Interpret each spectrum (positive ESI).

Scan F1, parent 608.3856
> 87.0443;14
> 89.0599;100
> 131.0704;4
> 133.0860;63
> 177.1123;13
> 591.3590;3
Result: [M+NH4]+ of C26H54O14. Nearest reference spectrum HO-PEG13-OH, OCCOCCOCCOCCOCCOCCOCCOCCOCCOCCOCCOCCOCCO; the fit is partial, so an isomer is as likely. Retention time: 4.4 min.
Peak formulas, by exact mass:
  m/z 177.1123 C8H17O4+
  m/z 133.0860 C6H13O3+
  m/z 89.0599 C4H9O2+
  m/z 87.0443 C4H7O2+

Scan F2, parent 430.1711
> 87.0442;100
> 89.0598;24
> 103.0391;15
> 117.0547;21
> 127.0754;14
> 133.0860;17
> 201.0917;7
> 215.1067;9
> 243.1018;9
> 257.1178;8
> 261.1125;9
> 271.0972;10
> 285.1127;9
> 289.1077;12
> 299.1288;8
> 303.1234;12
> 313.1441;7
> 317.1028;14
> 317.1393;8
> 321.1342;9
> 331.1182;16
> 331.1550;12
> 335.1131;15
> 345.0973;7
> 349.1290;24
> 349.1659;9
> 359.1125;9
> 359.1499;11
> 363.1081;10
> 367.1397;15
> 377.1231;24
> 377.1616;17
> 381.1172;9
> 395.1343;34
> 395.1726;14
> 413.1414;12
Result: C19H28NO10+; most likely C19H24O10 as [M+NH4]+. No structure assigned. Estimated probability 0.99. Retention time: 4.4 min.
Peak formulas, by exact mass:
  m/z 395.1343 C19H23O9+
  m/z 377.1231 C19H21O8+
  m/z 367.1397 C18H23O8+
  m/z 363.1081 C18H19O8+
  m/z 359.1125 C19H19O7+
  m/z 349.1290 C18H21O7+
  m/z 345.0973 C18H17O7+
  m/z 335.1131 C17H19O7+
  m/z 331.1182 C18H19O6+
  m/z 321.1342 C17H21O6+
  m/z 317.1393 C18H21O5+
  m/z 317.1028 C17H17O6+
  m/z 303.1234 C17H19O5+
  m/z 299.1288 C18H19O4+
  m/z 289.1077 C16H17O5+
  m/z 285.1127 C17H17O4+
  m/z 271.0972 C16H15O4+
  m/z 261.1125 C15H17O4+
  m/z 257.1178 C16H17O3+
  m/z 215.1067 C14H15O2+
  m/z 201.0917 C13H13O2+
  m/z 133.0860 C6H13O3+
  m/z 127.0754 C7H11O2+
  m/z 117.0547 C5H9O3+
  m/z 103.0391 C4H7O3+
  m/z 89.0598 C4H9O2+
  m/z 87.0442 C4H7O2+

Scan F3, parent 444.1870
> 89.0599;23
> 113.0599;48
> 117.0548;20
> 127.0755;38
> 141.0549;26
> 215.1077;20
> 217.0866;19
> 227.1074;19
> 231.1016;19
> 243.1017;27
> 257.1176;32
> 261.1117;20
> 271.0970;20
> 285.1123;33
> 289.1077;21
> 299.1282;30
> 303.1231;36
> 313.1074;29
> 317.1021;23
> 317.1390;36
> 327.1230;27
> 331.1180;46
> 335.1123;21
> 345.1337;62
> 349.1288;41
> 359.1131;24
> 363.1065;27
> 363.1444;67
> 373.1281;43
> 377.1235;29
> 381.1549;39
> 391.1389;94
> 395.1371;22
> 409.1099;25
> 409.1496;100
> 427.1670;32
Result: C20H30NO10+; most likely C20H26O10 as [M+NH4]+. No structure assigned. Estimated probability 0.97. Retention time: 4.4 min.
Peak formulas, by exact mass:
  m/z 409.1496 C20H25O9+
  m/z 391.1389 C20H23O8+
  m/z 381.1549 C19H25O8+
  m/z 377.1235 C19H21O8+
  m/z 373.1281 C20H21O7+
  m/z 363.1444 C19H23O7+
  m/z 359.1131 C19H19O7+
  m/z 349.1288 C18H21O7+
  m/z 345.1337 C19H21O6+
  m/z 335.1123 C17H19O7+
  m/z 331.1180 C18H19O6+
  m/z 327.1230 C19H19O5+
  m/z 317.1390 C18H21O5+
  m/z 317.1021 C17H17O6+
  m/z 313.1074 C18H17O5+
  m/z 303.1231 C17H19O5+
  m/z 299.1282 C18H19O4+
  m/z 285.1123 C17H17O4+
  m/z 261.1117 C15H17O4+
  m/z 243.1017 C15H15O3+
  m/z 231.1016 C14H15O3+
  m/z 227.1074 C15H15O2+
  m/z 217.0866 C13H13O3+
  m/z 215.1077 C14H15O2+
  m/z 141.0549 C7H9O3+
  m/z 127.0755 C7H11O2+
  m/z 117.0548 C5H9O3+
  m/z 113.0599 C6H9O2+
  m/z 89.0599 C4H9O2+

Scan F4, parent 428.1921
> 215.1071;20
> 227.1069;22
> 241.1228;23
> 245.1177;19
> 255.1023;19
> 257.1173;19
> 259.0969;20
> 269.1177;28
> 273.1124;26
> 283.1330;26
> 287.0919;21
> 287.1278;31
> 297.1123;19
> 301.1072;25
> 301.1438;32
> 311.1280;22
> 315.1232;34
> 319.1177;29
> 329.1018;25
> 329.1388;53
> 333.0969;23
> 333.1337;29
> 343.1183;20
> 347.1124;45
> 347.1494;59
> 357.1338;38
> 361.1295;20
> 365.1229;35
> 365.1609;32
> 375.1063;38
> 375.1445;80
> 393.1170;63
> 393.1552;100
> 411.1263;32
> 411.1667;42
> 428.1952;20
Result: C20H30NO9+; most likely C20H26O9 as [M+NH4]+. No structure assigned. Estimated probability 0.99. Retention time: 4.3 min.
Peak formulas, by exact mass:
  m/z 428.1952 precursor
  m/z 393.1552 C20H25O8+
  m/z 375.1445 C20H23O7+
  m/z 365.1609 C19H25O7+
  m/z 365.1229 C18H21O8+
  m/z 361.1295 C19H21O7+
  m/z 357.1338 C20H21O6+
  m/z 347.1494 C19H23O6+
  m/z 347.1124 C18H19O7+
  m/z 343.1183 C19H19O6+
  m/z 333.1337 C18H21O6+
  m/z 333.0969 C17H17O7+
  m/z 329.1388 C19H21O5+
  m/z 329.1018 C18H17O6+
  m/z 319.1177 C17H19O6+
  m/z 315.1232 C18H19O5+
  m/z 311.1280 C19H19O4+
  m/z 301.1438 C18H21O4+
  m/z 301.1072 C17H17O5+
  m/z 297.1123 C18H17O4+
  m/z 287.1278 C17H19O4+
  m/z 283.1330 C18H19O3+
  m/z 269.1177 C17H17O3+
  m/z 245.1177 C15H17O3+
  m/z 227.1069 C15H15O2+
  m/z 215.1071 C14H15O2+

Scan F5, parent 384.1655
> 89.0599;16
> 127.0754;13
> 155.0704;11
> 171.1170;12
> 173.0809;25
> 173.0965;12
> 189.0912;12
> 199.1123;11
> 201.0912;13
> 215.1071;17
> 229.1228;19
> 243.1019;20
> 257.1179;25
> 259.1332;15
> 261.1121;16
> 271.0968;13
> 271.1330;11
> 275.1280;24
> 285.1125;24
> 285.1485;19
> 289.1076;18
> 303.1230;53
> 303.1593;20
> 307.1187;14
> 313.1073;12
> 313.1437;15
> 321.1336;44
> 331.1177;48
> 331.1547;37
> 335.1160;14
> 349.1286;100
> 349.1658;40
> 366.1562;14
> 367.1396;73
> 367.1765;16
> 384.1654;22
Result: The ion is C18H26NO8+. Estimated probability 1.00. Retention time: 4.4 min.
Peak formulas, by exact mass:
  m/z 384.1654 precursor
  m/z 367.1396 C18H23O8+
  m/z 349.1286 C18H21O7+
  m/z 331.1177 C18H19O6+
  m/z 321.1336 C17H21O6+
  m/z 313.1073 C18H17O5+
  m/z 307.1187 C16H19O6+
  m/z 303.1230 C17H19O5+
  m/z 289.1076 C16H17O5+
  m/z 285.1125 C17H17O4+
  m/z 275.1280 C16H19O4+
  m/z 271.1330 C17H19O3+
  m/z 271.0968 C16H15O4+
  m/z 261.1121 C15H17O4+
  m/z 259.1332 C16H19O3+
  m/z 257.1179 C16H17O3+
  m/z 243.1019 C15H15O3+
  m/z 229.1228 C15H17O2+
  m/z 215.1071 C14H15O2+
  m/z 201.0912 C13H13O2+
  m/z 199.1123 C14H15O+
  m/z 189.0912 C12H13O2+
  m/z 173.0965 C12H13O+
  m/z 173.0809 C8H13O4+
  m/z 171.1170 C13H15+
  m/z 155.0704 C8H11O3+
  m/z 127.0754 C7H11O2+
  m/z 89.0599 C4H9O2+

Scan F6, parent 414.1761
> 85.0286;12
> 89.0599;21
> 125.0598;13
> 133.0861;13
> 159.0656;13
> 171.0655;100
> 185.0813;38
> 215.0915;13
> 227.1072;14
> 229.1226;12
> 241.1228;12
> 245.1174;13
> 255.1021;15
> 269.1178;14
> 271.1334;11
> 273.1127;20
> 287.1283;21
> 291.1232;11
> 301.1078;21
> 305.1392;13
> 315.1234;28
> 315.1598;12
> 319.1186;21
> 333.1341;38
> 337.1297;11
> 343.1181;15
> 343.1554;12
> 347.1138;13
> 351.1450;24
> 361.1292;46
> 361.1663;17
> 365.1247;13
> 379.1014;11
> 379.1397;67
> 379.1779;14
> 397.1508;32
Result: C19H28NO9+; most likely C19H24O9 as [M+NH4]+. No structure assigned. Estimated probability 0.99. Retention time: 4.3 min.
Peak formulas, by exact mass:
  m/z 397.1508 C19H25O9+
  m/z 379.1397 C19H23O8+
  m/z 361.1292 C19H21O7+
  m/z 351.1450 C18H23O7+
  m/z 347.1138 C18H19O7+
  m/z 343.1181 C19H19O6+
  m/z 333.1341 C18H21O6+
  m/z 319.1186 C17H19O6+
  m/z 315.1234 C18H19O5+
  m/z 305.1392 C17H21O5+
  m/z 301.1078 C17H17O5+
  m/z 291.1232 C16H19O5+
  m/z 287.1283 C17H19O4+
  m/z 273.1127 C16H17O4+
  m/z 271.1334 C17H19O3+
  m/z 269.1178 C17H17O3+
  m/z 255.1021 C16H15O3+
  m/z 245.1174 C15H17O3+
  m/z 241.1228 C16H17O2+
  m/z 229.1226 C15H17O2+
  m/z 227.1072 C15H15O2+
  m/z 215.0915 C10H15O5+
  m/z 185.0813 C9H13O4+
  m/z 171.0655 C8H11O4+
  m/z 159.0656 C7H11O4+
  m/z 133.0861 C6H13O3+
  m/z 125.0598 C7H9O2+
  m/z 89.0599 C4H9O2+
  m/z 85.0286 C4H5O2+

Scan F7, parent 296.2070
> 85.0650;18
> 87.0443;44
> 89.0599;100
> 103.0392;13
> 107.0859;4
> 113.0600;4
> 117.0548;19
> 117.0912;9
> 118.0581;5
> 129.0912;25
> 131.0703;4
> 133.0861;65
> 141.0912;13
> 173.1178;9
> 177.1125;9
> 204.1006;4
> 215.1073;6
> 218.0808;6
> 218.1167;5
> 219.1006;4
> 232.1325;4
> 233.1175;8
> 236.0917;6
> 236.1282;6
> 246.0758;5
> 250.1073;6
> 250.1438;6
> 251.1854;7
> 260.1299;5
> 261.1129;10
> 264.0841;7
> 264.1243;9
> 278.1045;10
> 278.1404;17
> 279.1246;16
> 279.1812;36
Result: C13H30NO6+; most likely C13H26O6 as [M+NH4]+. No structure assigned. Estimated probability 0.96. Retention time: 4.4 min.
Structure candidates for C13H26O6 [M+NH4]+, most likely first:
  C=CCOCCOCCOCCOCCOCCO: 0.49
  other: 0.51
Peak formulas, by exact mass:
  m/z 279.1812 C13H27O6+
  m/z 251.1854 C12H27O5+
  m/z 177.1125 C8H17O4+
  m/z 141.0912 C8H13O2+
  m/z 133.0861 C6H13O3+
  m/z 131.0703 C6H11O3+
  m/z 129.0912 C7H13O2+
  m/z 117.0912 C6H13O2+
  m/z 117.0548 C5H9O3+
  m/z 113.0600 C6H9O2+
  m/z 107.0859 C8H11+
  m/z 103.0392 C4H7O3+
  m/z 89.0599 C4H9O2+
  m/z 87.0443 C4H7O2+
  m/z 85.0650 C5H9O+

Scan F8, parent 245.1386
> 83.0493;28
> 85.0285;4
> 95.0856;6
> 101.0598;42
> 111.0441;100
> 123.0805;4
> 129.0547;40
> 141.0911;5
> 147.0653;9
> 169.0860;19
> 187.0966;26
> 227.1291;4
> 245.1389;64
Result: The ion is C12H21O5+. Estimated probability 0.99. Retention time: 4.3 min.
Peak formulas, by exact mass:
  m/z 245.1389 precursor
  m/z 187.0966 C9H15O4+
  m/z 169.0860 C9H13O3+
  m/z 147.0653 C6H11O4+
  m/z 141.0911 C8H13O2+
  m/z 129.0547 C6H9O3+
  m/z 111.0441 C6H7O2+
  m/z 101.0598 C5H9O2+
  m/z 95.0856 C7H11+
  m/z 85.0285 C4H5O2+
  m/z 83.0493 C5H7O+

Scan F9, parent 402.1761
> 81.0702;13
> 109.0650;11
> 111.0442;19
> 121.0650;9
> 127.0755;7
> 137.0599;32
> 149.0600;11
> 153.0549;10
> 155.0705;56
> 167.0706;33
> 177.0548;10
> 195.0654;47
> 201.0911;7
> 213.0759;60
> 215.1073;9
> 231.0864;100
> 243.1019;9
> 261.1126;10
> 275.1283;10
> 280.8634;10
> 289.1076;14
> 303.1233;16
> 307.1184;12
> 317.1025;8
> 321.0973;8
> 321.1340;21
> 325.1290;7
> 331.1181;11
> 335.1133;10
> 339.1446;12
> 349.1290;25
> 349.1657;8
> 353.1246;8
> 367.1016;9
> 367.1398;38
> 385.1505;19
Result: C18H28NO9+; most likely C18H24O9 as [M+NH4]+. No structure assigned. Estimated probability 0.99. Retention time: 4.4 min.
Peak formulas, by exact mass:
  m/z 385.1505 C18H25O9+
  m/z 367.1398 C18H23O8+
  m/z 349.1290 C18H21O7+
  m/z 339.1446 C17H23O7+
  m/z 335.1133 C17H19O7+
  m/z 331.1181 C18H19O6+
  m/z 325.1290 C16H21O7+
  m/z 321.1340 C17H21O6+
  m/z 321.0973 C16H17O7+
  m/z 317.1025 C17H17O6+
  m/z 307.1184 C16H19O6+
  m/z 303.1233 C17H19O5+
  m/z 289.1076 C16H17O5+
  m/z 275.1283 C16H19O4+
  m/z 261.1126 C15H17O4+
  m/z 243.1019 C15H15O3+
  m/z 231.0864 C10H15O6+
  m/z 215.1073 C14H15O2+
  m/z 213.0759 C10H13O5+
  m/z 201.0911 C13H13O2+
  m/z 195.0654 C10H11O4+
  m/z 177.0548 C10H9O3+
  m/z 167.0706 C9H11O3+
  m/z 155.0705 C8H11O3+
  m/z 153.0549 C8H9O3+
  m/z 149.0600 C9H9O2+
  m/z 137.0599 C8H9O2+
  m/z 127.0755 C7H11O2+
  m/z 121.0650 C8H9O+
  m/z 111.0442 C6H7O2+
  m/z 109.0650 C7H9O+
  m/z 81.0702 C6H9+

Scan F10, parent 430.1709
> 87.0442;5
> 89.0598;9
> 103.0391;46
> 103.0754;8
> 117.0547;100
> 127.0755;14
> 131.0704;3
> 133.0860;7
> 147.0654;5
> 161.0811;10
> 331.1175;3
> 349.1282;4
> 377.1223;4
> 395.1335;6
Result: The ion is C19H28NO10+. Estimated probability 0.91. Retention time: 4.3 min.
Peak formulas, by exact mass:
  m/z 395.1335 C19H23O9+
  m/z 349.1282 C18H21O7+
  m/z 161.0811 C7H13O4+
  m/z 147.0654 C6H11O4+
  m/z 133.0860 C6H13O3+
  m/z 127.0755 C7H11O2+
  m/z 117.0547 C5H9O3+
  m/z 103.0754 C5H11O2+
  m/z 103.0391 C4H7O3+
  m/z 89.0598 C4H9O2+
  m/z 87.0442 C4H7O2+

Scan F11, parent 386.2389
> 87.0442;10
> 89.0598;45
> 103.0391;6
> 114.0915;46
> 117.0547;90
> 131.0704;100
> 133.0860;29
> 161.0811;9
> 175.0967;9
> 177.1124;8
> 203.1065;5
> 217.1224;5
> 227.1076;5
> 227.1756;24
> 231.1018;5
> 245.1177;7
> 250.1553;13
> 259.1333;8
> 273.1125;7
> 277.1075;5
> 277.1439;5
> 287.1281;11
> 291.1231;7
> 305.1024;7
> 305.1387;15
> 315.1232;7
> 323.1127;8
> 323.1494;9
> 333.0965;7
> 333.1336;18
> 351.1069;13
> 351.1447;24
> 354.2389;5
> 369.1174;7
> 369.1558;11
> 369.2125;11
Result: The ion is C16H36NO9+. Estimated probability 0.99. Retention time: 4.4 min.
Peak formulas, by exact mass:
  m/z 369.2125 C16H33O9+
  m/z 203.1065 C13H15O2+
  m/z 177.1124 C8H17O4+
  m/z 175.0967 C8H15O4+
  m/z 161.0811 C7H13O4+
  m/z 133.0860 C6H13O3+
  m/z 131.0704 C6H11O3+
  m/z 117.0547 C5H9O3+
  m/z 103.0391 C4H7O3+
  m/z 89.0598 C4H9O2+
  m/z 87.0442 C4H7O2+

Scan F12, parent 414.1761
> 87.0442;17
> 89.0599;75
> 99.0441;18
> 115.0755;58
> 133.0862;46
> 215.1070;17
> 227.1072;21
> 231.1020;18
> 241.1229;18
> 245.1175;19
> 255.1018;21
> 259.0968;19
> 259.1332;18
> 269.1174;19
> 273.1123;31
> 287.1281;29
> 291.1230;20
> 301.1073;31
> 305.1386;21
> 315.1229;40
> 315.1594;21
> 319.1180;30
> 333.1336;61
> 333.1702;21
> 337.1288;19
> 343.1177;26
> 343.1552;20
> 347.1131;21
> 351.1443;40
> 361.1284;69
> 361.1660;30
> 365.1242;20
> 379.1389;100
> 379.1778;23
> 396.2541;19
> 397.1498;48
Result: C19H28NO9+; most likely C19H24O9 as [M+NH4]+. No structure assigned. Estimated probability 0.98. Retention time: 4.4 min.
Peak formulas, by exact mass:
  m/z 397.1498 C19H25O9+
  m/z 379.1389 C19H23O8+
  m/z 365.1242 C18H21O8+
  m/z 361.1284 C19H21O7+
  m/z 351.1443 C18H23O7+
  m/z 347.1131 C18H19O7+
  m/z 343.1177 C19H19O6+
  m/z 337.1288 C17H21O7+
  m/z 333.1336 C18H21O6+
  m/z 319.1180 C17H19O6+
  m/z 315.1229 C18H19O5+
  m/z 305.1386 C17H21O5+
  m/z 301.1073 C17H17O5+
  m/z 291.1230 C16H19O5+
  m/z 287.1281 C17H19O4+
  m/z 273.1123 C16H17O4+
  m/z 269.1174 C17H17O3+
  m/z 259.1332 C16H19O3+
  m/z 255.1018 C16H15O3+
  m/z 245.1175 C15H17O3+
  m/z 241.1229 C16H17O2+
  m/z 231.1020 C14H15O3+
  m/z 227.1072 C15H15O2+
  m/z 215.1070 C14H15O2+
  m/z 133.0862 C6H13O3+
  m/z 115.0755 C6H11O2+
  m/z 99.0441 C5H7O2+
  m/z 89.0599 C4H9O2+
  m/z 87.0442 C4H7O2+

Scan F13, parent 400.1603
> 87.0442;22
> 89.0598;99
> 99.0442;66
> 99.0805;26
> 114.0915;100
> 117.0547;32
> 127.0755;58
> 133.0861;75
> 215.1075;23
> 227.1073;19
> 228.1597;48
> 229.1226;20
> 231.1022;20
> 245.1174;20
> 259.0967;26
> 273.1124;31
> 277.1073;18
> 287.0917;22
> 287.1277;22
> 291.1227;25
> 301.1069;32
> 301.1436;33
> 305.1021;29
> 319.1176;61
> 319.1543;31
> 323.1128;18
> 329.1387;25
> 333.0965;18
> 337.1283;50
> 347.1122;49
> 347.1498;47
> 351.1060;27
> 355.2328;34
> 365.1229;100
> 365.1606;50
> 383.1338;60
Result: The ion is C18H26NO9+. Estimated probability 0.97. Retention time: 4.3 min.
Peak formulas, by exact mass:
  m/z 383.1338 C18H23O9+
  m/z 365.1229 C18H21O8+
  m/z 347.1122 C18H19O7+
  m/z 337.1283 C17H21O7+
  m/z 333.0965 C17H17O7+
  m/z 323.1128 C16H19O7+
  m/z 319.1176 C17H19O6+
  m/z 305.1021 C16H17O6+
  m/z 301.1069 C17H17O5+
  m/z 291.1227 C16H19O5+
  m/z 287.1277 C17H19O4+
  m/z 287.0917 C16H15O5+
  m/z 277.1073 C15H17O5+
  m/z 273.1124 C16H17O4+
  m/z 259.0967 C15H15O4+
  m/z 245.1174 C15H17O3+
  m/z 231.1022 C14H15O3+
  m/z 229.1226 C15H17O2+
  m/z 228.1597 C12H22NO3+
  m/z 227.1073 C15H15O2+
  m/z 215.1075 C14H15O2+
  m/z 133.0861 C6H13O3+
  m/z 127.0755 C7H11O2+
  m/z 117.0547 C5H9O3+
  m/z 99.0805 C6H11O+
  m/z 99.0442 C5H7O2+
  m/z 89.0598 C4H9O2+
  m/z 87.0442 C4H7O2+

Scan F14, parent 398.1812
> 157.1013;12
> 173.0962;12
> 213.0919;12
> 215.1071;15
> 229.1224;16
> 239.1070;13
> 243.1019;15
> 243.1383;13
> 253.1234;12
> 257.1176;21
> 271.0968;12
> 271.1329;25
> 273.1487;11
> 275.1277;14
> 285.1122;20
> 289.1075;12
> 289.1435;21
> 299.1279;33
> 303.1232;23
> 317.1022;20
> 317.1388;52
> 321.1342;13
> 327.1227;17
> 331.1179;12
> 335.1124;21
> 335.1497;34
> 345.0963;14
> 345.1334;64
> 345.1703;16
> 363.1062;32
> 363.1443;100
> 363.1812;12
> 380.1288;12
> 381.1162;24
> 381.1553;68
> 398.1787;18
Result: C19H28NO8+; most likely C19H24O8 as [M+NH4]+. No structure assigned. Estimated probability 0.97. Retention time: 4.4 min.
Peak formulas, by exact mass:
  m/z 398.1787 precursor
  m/z 381.1553 C19H25O8+
  m/z 363.1443 C19H23O7+
  m/z 345.1334 C19H21O6+
  m/z 335.1497 C18H23O6+
  m/z 335.1124 C17H19O7+
  m/z 331.1179 C18H19O6+
  m/z 327.1227 C19H19O5+
  m/z 321.1342 C17H21O6+
  m/z 317.1388 C18H21O5+
  m/z 317.1022 C17H17O6+
  m/z 303.1232 C17H19O5+
  m/z 299.1279 C18H19O4+
  m/z 289.1435 C17H21O4+
  m/z 289.1075 C16H17O5+
  m/z 285.1122 C17H17O4+
  m/z 275.1277 C16H19O4+
  m/z 273.1487 C17H21O3+
  m/z 271.1329 C17H19O3+
  m/z 271.0968 C16H15O4+
  m/z 257.1176 C16H17O3+
  m/z 253.1234 C17H17O2+
  m/z 243.1383 C16H19O2+
  m/z 239.1070 C16H15O2+
  m/z 229.1224 C15H17O2+
  m/z 215.1071 C14H15O2+
  m/z 213.0919 C14H13O2+
  m/z 173.0962 C12H13O+
  m/z 157.1013 C12H13+

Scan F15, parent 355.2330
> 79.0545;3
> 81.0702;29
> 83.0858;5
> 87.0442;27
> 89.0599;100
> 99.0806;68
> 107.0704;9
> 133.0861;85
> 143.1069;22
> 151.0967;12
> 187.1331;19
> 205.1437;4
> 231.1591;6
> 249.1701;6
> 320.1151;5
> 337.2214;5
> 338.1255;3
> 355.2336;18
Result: C16H35O8+; most likely C16H34O8 as [M+H]+. No structure assigned. Likely class: Organooxygen compounds. Estimated probability 0.99. Retention time: 4.3 min.
Structure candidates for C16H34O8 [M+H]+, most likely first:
  CCC(CO)(COCCOCCO)COCCOCCOCCO (in silico): 0.15
  other: 0.85
Peak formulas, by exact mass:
  m/z 355.2336 precursor
  m/z 249.1701 C12H25O5+
  m/z 187.1331 C10H19O3+
  m/z 151.0967 C6H15O4+
  m/z 143.1069 C8H15O2+
  m/z 133.0861 C6H13O3+
  m/z 107.0704 C4H11O3+
  m/z 99.0806 C6H11O+
  m/z 89.0599 C4H9O2+
  m/z 87.0442 C4H7O2+
  m/z 83.0858 C6H11+
  m/z 81.0702 C6H9+

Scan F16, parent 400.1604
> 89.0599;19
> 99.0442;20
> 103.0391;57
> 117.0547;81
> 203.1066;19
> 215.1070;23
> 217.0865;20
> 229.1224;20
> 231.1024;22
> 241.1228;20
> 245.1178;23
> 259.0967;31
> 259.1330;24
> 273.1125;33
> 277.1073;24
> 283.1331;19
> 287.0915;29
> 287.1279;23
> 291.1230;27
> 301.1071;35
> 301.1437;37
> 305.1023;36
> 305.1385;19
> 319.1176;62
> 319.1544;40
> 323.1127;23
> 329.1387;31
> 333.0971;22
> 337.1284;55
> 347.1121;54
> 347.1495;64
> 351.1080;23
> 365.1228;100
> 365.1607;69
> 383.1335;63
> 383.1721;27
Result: C18H26NO9+; most likely C18H22O9 as [M+NH4]+. No structure assigned. Estimated probability 0.98. Retention time: 4.4 min.
Peak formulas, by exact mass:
  m/z 383.1335 C18H23O9+
  m/z 365.1228 C18H21O8+
  m/z 351.1080 C17H19O8+
  m/z 347.1121 C18H19O7+
  m/z 337.1284 C17H21O7+
  m/z 333.0971 C17H17O7+
  m/z 323.1127 C16H19O7+
  m/z 319.1176 C17H19O6+
  m/z 305.1385 C17H21O5+
  m/z 305.1023 C16H17O6+
  m/z 301.1071 C17H17O5+
  m/z 291.1230 C16H19O5+
  m/z 287.1279 C17H19O4+
  m/z 287.0915 C16H15O5+
  m/z 277.1073 C15H17O5+
  m/z 273.1125 C16H17O4+
  m/z 259.1330 C16H19O3+
  m/z 259.0967 C15H15O4+
  m/z 245.1178 C15H17O3+
  m/z 241.1228 C16H17O2+
  m/z 231.1024 C14H15O3+
  m/z 229.1224 C15H17O2+
  m/z 217.0865 C13H13O3+
  m/z 215.1070 C14H15O2+
  m/z 203.1066 C13H15O2+
  m/z 117.0547 C5H9O3+
  m/z 103.0391 C4H7O3+
  m/z 99.0442 C5H7O2+
  m/z 89.0599 C4H9O2+

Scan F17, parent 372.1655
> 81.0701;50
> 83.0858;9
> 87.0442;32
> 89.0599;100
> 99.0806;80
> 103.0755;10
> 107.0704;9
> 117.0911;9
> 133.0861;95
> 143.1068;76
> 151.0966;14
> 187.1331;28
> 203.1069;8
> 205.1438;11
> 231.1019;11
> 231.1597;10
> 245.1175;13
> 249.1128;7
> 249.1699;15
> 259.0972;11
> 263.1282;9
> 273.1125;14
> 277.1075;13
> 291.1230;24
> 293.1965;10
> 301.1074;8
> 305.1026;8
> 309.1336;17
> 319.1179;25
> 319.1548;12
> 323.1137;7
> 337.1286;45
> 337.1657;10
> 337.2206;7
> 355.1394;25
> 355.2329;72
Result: C17H26NO8+; most likely C17H22O8 as [M+NH4]+. No structure assigned. Estimated probability 0.99. Retention time: 4.3 min.
Structure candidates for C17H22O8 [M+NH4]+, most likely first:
  COC(=O)C1C2(C)C(=O)OC(O)C2(C)C2(O)CCC3(C)OC(=O)CC132: 0.17
  other: 0.83
Peak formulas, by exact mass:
  m/z 355.1394 C17H23O8+
  m/z 337.1286 C17H21O7+
  m/z 323.1137 C16H19O7+
  m/z 319.1179 C17H19O6+
  m/z 309.1336 C16H21O6+
  m/z 305.1026 C16H17O6+
  m/z 301.1074 C17H17O5+
  m/z 291.1230 C16H19O5+
  m/z 277.1075 C15H17O5+
  m/z 273.1125 C16H17O4+
  m/z 263.1282 C15H19O4+
  m/z 259.0972 C15H15O4+
  m/z 249.1128 C14H17O4+
  m/z 245.1175 C15H17O3+
  m/z 231.1597 C12H23O4+
  m/z 231.1019 C14H15O3+
  m/z 205.1438 C10H21O4+
  m/z 203.1069 C13H15O2+
  m/z 187.1331 C10H19O3+
  m/z 151.0966 C6H15O4+
  m/z 143.1068 C8H15O2+
  m/z 133.0861 C6H13O3+
  m/z 117.0911 C6H13O2+
  m/z 107.0704 C4H11O3+
  m/z 103.0755 C5H11O2+
  m/z 99.0806 C6H11O+
  m/z 89.0599 C4H9O2+
  m/z 87.0442 C4H7O2+
  m/z 83.0858 C6H11+
  m/z 81.0701 C6H9+

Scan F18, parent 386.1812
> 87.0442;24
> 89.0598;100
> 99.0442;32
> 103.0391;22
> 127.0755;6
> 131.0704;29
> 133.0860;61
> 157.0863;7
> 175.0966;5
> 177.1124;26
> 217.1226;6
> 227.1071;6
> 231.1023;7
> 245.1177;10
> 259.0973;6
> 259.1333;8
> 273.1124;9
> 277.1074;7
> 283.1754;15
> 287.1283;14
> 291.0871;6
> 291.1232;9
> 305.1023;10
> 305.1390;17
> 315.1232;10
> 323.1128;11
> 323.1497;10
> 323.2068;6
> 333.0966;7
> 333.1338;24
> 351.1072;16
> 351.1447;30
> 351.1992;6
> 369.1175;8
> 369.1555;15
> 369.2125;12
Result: C18H28NO8+; most likely C18H24O8 as [M+NH4]+. No structure assigned. Estimated probability 0.97. Retention time: 4.3 min.
Peak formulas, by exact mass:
  m/z 369.1555 C18H25O8+
  m/z 351.1447 C18H23O7+
  m/z 333.1338 C18H21O6+
  m/z 323.1497 C17H23O6+
  m/z 323.1128 C16H19O7+
  m/z 315.1232 C18H19O5+
  m/z 305.1390 C17H21O5+
  m/z 305.1023 C16H17O6+
  m/z 291.1232 C16H19O5+
  m/z 291.0871 C15H15O6+
  m/z 287.1283 C17H19O4+
  m/z 277.1074 C15H17O5+
  m/z 273.1124 C16H17O4+
  m/z 259.1333 C16H19O3+
  m/z 259.0973 C15H15O4+
  m/z 245.1177 C15H17O3+
  m/z 227.1071 C15H15O2+
  m/z 217.1226 C14H17O2+
  m/z 177.1124 C8H17O4+
  m/z 175.0966 C8H15O4+
  m/z 157.0863 C8H13O3+
  m/z 133.0860 C6H13O3+
  m/z 131.0704 C6H11O3+
  m/z 127.0755 C7H11O2+
  m/z 103.0391 C4H7O3+
  m/z 99.0442 C5H7O2+
  m/z 89.0598 C4H9O2+
  m/z 87.0442 C4H7O2+

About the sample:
Source given for the study: Ocean Environmental Samples
Mass spectrometer: Q Exactive
This injection: method: Q Exactive
Dataset: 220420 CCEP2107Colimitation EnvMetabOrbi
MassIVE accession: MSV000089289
